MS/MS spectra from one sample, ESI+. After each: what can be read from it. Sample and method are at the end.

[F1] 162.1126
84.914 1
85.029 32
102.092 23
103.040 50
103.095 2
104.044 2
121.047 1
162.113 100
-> The ion is C7H16NO3+. tR 20 s.
Assigned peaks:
162.113: C7H16NO3+ precursor
103.040: C4H7O3+ (loss of C3H9N)
102.092: C5H12NO+ (loss of C2H4O2)
85.029: C4H5O2+ (loss of C3H11NO)

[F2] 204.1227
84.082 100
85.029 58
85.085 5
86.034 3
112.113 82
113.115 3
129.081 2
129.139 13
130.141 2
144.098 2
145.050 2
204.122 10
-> The ion is C9H18NO4+. tR 21 s.
Assigned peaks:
112.113: C7H14N+ (loss of C2H4O4)
85.029: C4H5O2+
84.082: C5H10N+

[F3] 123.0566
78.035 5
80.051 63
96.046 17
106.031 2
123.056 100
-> [M+H]+ of C6H6N2O: Nicotinamide, NC(=O)c1cccnc1. tR 24 s.
Chance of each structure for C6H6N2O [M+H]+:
Nicotinamide, NC(=O)c1cccnc1 0.91
not listed 0.09
Assigned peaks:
123.056: C6H7N2O+ precursor
96.046: C5H6NO+ (loss of HCN)
80.051: C5H6N+ (loss of HNCO)
78.035: C5H4N+ (loss of CH3NO)

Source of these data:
Species: Mus musculus
Instrument: maXis
Health: uninfected control
Material: heart tissue
Data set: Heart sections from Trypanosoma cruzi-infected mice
